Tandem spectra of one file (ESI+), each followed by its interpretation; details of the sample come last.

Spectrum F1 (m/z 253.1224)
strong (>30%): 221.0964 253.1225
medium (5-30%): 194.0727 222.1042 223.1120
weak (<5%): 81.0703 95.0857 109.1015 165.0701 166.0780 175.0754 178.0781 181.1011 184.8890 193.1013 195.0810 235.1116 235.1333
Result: The ion is C17H17O2+. (p = 1.00). Retention time: 625 s.
Annotated peaks: 165.0701 C13H9+ (C4H8O2 lost); 181.1011 C14H13+ (C3H4O2 lost); 193.1013 C15H13+ (C2H4O2 lost); 194.0727 C14H10O+•; 195.0810 C14H11O+ (C3H6O lost); 221.0964 C16H13O+ (CH4O lost); 222.1042 C16H14O+•; 223.1120 C16H15O+ (CH2O lost); 235.1116 C17H15O+ (H2O lost); 253.1225 C17H17O2+ (precursor)

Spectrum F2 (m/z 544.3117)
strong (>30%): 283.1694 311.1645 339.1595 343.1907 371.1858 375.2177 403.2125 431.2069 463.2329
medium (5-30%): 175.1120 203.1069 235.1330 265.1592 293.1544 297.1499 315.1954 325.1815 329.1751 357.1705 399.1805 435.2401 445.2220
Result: Not annotated. Retention time: 625 s.

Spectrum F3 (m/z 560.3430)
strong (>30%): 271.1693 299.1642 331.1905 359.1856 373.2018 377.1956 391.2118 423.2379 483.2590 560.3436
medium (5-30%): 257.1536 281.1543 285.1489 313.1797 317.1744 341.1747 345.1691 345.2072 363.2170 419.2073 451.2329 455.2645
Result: No confident match or formula. Retention time: 627 s.

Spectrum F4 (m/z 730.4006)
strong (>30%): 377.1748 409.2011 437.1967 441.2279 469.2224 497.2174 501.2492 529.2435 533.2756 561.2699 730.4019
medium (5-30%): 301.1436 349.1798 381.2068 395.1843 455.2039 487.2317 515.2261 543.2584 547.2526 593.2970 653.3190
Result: No confident match or formula. Retention time: 628 s.

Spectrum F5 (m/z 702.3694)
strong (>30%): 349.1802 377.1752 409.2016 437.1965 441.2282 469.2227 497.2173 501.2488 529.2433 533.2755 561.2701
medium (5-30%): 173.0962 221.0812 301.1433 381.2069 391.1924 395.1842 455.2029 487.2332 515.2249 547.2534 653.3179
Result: No annotation. Retention time: 628 s.

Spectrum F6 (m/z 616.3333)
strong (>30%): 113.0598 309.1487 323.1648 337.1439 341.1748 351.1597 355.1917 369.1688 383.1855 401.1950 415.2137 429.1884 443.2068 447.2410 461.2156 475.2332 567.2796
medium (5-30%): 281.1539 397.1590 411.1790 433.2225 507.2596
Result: No annotation. Retention time: 629 s.

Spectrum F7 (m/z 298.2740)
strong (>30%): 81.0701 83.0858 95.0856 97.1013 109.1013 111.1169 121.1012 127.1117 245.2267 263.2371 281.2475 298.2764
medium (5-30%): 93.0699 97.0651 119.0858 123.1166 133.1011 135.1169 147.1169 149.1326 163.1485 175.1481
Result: Unknown. Retention time: 630 s.

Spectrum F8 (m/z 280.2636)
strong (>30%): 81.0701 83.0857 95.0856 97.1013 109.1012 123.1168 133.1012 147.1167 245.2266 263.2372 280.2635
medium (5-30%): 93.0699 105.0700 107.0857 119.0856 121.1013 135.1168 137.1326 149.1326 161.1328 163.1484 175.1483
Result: The ion is C18H34NO+. Class: Fatty Acyls. (p = 0.99). Retention time: 633 s.
Annotated peaks: 81.0701 C6H9+ (C12H25NO lost); 83.0857 C6H11+ (C12H23NO lost); 93.0699 C7H9+ (C11H25NO lost); 95.0856 C7H11+ (C11H23NO lost); 97.1013 C7H13+ (C11H21NO lost); 105.0700 C8H9+ (C10H25NO lost); 107.0857 C8H11+ (C10H23NO lost); 109.1012 C8H13+ (C10H21NO lost); 119.0856 C9H11+ (C9H23NO lost); 121.1013 C9H13+ (C9H21NO lost); 123.1168 C9H15+ (C9H19NO lost); 133.1012 C10H13+ (C8H21NO lost); 135.1168 C10H15+ (C8H19NO lost); 137.1326 C10H17+ (C8H17NO lost); 147.1167 C11H15+ (C7H19NO lost); 149.1326 C11H17+ (C7H17NO lost); 163.1484 C12H19+ (C6H15NO lost); 245.2266 C18H29+ (H2O + NH3 lost); 263.2372 C18H31O+ (NH3 lost); 280.2635 C18H34NO+ (precursor)

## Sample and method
Source given for the study: environmental samples
Acquired on: Q Exactive
Study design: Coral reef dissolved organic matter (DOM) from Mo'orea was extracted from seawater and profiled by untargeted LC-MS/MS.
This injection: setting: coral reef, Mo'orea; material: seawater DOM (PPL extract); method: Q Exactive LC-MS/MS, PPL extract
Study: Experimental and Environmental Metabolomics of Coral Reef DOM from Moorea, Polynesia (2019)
